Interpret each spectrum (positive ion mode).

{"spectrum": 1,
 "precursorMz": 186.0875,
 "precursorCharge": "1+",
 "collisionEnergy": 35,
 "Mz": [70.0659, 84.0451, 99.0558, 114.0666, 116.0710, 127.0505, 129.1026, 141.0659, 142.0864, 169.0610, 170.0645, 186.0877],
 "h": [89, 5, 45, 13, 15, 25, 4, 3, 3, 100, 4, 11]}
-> Composition C7H12N3O3+; not identified further. Elutes at 5.2 min.
Structure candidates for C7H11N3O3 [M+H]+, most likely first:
- 2-(5-methyl-3,6-dioxopiperazin-2-yl)acetamide, CC1NC(=O)C(CC(N)=O)NC1=O (0.13)
- not listed (0.87)
Assigned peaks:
- 186.0877 C7H12N3O3+ precursor
- 169.0610 C7H9N2O3+
- 127.0505 C5H7N2O2+
- 116.0710 C5H10NO2+
- 114.0666 C4H8N3O+
- 99.0558 C4H7N2O+
- 84.0451 C4H6NO+
- 70.0659 C4H8N+

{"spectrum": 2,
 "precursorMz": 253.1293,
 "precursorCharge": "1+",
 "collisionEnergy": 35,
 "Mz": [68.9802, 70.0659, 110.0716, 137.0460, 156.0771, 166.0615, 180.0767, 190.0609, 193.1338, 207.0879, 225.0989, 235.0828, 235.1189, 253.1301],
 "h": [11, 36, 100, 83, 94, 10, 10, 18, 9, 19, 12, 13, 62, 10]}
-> Likely formula C11H16N4O3 ([M+H]+, ion C11H17N4O3+). Class: Carboxylic acids and derivatives. Elutes at 5.4 min.
Structure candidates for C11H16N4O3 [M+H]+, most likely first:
- Pro-His, O=C(O)C(Cc1cnc[nH]1)NC(=O)C1CCCN1 (0.38)
- not listed (0.62)
Assigned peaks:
- 253.1301 C11H17N4O3+ precursor
- 235.1189 C11H15N4O2+
- 225.0989 C9H13N4O3+
- 207.0879 C9H11N4O2+
- 190.0609 C9H8N3O2+
- 180.0767 C8H10N3O2+
- 166.0615 C7H8N3O2+
- 156.0771 C6H10N3O2+
- 137.0460 C5H5N4O+
- 110.0716 C5H8N3+
- 70.0659 C4H8N+

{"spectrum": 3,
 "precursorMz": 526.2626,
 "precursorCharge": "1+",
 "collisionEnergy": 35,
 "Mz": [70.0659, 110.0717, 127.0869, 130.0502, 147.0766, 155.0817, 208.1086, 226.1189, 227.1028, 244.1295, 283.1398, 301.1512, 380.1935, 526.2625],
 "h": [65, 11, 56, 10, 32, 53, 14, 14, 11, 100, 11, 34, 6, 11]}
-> Likely formula C22H35N7O8 ([M+H]+, ion C22H36N7O8+). Class: Polypeptides. Elutes at 5.5 min.
Assigned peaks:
- 526.2625 C22H36N7O8+ precursor
- 380.1935 C17H26N5O5+
- 301.1512 C12H21N4O5+
- 283.1398 C11H23O8+
- 244.1295 C10H18N3O4+
- 227.1028 C10H15N2O4+
- 226.1189 C10H16N3O3+
- 208.1086 C10H14N3O2+
- 155.0817 C7H11N2O2+
- 147.0766 C5H11N2O3+
- 130.0502 C5H8NO3+
- 127.0869 C6H11N2O+
- 110.0717 C5H8N3+
- 70.0659 C4H8N+

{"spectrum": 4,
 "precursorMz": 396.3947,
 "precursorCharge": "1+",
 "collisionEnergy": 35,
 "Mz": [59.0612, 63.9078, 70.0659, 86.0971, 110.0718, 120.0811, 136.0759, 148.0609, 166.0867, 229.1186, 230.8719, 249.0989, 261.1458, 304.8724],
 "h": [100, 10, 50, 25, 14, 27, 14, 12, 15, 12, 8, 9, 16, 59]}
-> Composition C24H50N3O+; not identified further. This ion alone may not settle the call. Elutes at 5.5 min.
Assigned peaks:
- 136.0759 C8H10NO+
- 120.0811 C8H10N+
- 110.0718 C5H8N3+
- 86.0971 C5H12N+
- 70.0659 C4H8N+
- 59.0612 C2H7N2+

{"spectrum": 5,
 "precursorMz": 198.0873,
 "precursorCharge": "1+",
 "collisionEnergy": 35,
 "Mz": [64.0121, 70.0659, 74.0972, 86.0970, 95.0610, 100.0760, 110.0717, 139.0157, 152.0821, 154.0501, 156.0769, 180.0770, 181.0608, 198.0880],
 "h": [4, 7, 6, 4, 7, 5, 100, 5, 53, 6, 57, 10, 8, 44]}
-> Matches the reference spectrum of N-Acetylhistidine. Formula C8H11N3O3, ion [M+H]+, structure CC(=O)NC(Cc1cnc[nH]1)C(=O)O. Belongs to Organic acids and derivatives > Carboxylic acids and derivatives. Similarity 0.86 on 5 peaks. Elutes at 5.2 min.
Assigned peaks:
- 198.0880 C8H12N3O3+ precursor
- 180.0770 C8H10N3O2+
- 156.0769 C6H10N3O2+
- 152.0821 C7H10N3O+
- 110.0717 C5H8N3+ histidine immonium
- 95.0610 C5H7N2+

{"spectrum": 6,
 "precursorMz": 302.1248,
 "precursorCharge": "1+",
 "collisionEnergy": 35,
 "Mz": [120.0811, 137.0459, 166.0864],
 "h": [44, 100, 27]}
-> Formula C14H15N5O3 ([M+H]+), rings plus double bonds: 10. No structure assigned. Elutes at 5.4 min.
Assigned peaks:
- 166.0864 C9H12NO2+
- 137.0459 C5H5N4O+
- 120.0811 C8H10N+

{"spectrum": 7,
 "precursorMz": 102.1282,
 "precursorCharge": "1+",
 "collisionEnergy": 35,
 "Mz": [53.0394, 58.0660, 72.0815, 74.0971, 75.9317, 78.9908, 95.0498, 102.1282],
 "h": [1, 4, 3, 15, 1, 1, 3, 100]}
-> Likely formula C6H15N ([M+H]+, ion C6H16N+). Class: Organonitrogen compounds. Elutes at 5.5 min.
Structure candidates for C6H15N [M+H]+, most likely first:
- Triethylamine, CCN(CC)CC (0.44)
- not listed (0.56)
Assigned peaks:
- 102.1282 C6H16N+ precursor
- 74.0971 C4H12N+
- 72.0815 C4H10N+
- 58.0660 C3H8N+

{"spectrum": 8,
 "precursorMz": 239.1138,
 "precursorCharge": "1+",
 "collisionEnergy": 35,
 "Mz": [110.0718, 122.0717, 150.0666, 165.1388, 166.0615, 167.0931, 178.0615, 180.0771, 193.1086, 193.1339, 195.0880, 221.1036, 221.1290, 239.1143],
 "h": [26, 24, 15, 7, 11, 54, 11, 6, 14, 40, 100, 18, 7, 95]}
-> Composition C10H15N4O3+; not identified further. Class: Carboxylic acids and derivatives. Elutes at 5.3 min.
Assigned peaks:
- 239.1143 C10H15N4O3+ precursor
- 221.1036 C10H13N4O2+
- 195.0880 C8H11N4O2+
- 193.1086 C9H13N4O+
- 180.0771 C8H10N3O2+
- 178.0615 C8H8N3O2+
- 167.0931 C7H11N4O+
- 166.0615 C7H8N3O2+
- 150.0666 C7H8N3O+
- 122.0717 C6H8N3+
- 110.0718 C5H8N3+

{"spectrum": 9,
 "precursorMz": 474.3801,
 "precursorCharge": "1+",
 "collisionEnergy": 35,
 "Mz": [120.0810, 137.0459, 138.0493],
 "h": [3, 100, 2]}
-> Unassigned. Elutes at 5.5 min.

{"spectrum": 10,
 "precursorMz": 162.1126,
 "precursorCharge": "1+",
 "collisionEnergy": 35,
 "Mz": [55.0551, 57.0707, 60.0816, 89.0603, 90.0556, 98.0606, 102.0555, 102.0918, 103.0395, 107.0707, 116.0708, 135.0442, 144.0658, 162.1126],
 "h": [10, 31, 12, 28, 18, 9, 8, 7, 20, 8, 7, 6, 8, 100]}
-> Composition C7H16NO3+; not identified further. Class: Organonitrogen compounds. Elutes at 5.2 min.
Assigned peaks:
- 162.1126 C7H16NO3+ precursor
- 116.0708 C5H10NO2+
- 107.0707 C4H11O3+
- 103.0395 C4H7O3+
- 102.0918 C5H12NO+
- 102.0555 C4H8NO2+
- 98.0606 C5H8NO+
- 90.0556 C3H8NO2+
- 89.0603 C4H9O2+
- 60.0816 C3H10N+
- 57.0707 C4H9+
- 55.0551 C4H7+

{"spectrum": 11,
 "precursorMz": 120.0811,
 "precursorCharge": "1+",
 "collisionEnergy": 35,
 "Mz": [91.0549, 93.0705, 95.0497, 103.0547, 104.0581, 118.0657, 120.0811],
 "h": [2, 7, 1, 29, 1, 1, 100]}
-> Composition C8H10N+; not identified further. Possibly formed in the source. Possibly an in-source product of scan 6. Elutes at 5.4 min.
Assigned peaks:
- 120.0811 C8H10N+ precursor
- 103.0547 C8H7+
- 93.0705 C7H9+
- 91.0549 C7H7+

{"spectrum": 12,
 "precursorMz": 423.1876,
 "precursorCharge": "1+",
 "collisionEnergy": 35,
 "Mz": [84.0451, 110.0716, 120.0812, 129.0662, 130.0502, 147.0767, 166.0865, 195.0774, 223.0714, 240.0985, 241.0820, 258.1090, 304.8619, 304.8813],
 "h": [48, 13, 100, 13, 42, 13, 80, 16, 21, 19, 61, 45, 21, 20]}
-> Likely formula C19H26N4O7 ([M+H]+, ion C19H27N4O7+). Elutes at 5.3 min.
Structure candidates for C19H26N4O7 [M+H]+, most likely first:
- Glu-Gln-Phe, NC(=O)CCC(NC(=O)C(N)CCC(=O)O)C(=O)NC(Cc1ccccc1)C(=O)O (0.30)
- Gln-Glu-Phe, NC(=O)CCC(N)C(=O)NC(CCC(=O)O)C(=O)NC(Cc1ccccc1)C(=O)O (0.06)
- not listed (0.64)
Assigned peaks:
- 258.1090 C10H16N3O5+
- 241.0820 C10H13N2O5+
- 240.0985 C10H14N3O4+
- 223.0714 C10H11N2O4+
- 195.0774 C9H11N2O3+
- 166.0865 C9H12NO2+
- 147.0767 C5H11N2O3+
- 130.0502 C5H8NO3+
- 129.0662 C5H9N2O2+
- 120.0812 C8H10N+
- 110.0716 C5H8N3+
- 84.0451 C4H6NO+

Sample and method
Organism or sample type: Bacteroides thetaiotaomicron
Acquired on: Thermo Q-Exactive HF
Preparation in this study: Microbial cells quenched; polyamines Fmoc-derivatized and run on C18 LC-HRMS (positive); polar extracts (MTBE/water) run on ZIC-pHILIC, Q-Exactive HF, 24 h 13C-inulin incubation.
Method: HILIC-HRMS
Strain: ATCC 29148
Material: microbial cells
Time: 24 h
Treatment: 13C-labelled inulin tracer
Title: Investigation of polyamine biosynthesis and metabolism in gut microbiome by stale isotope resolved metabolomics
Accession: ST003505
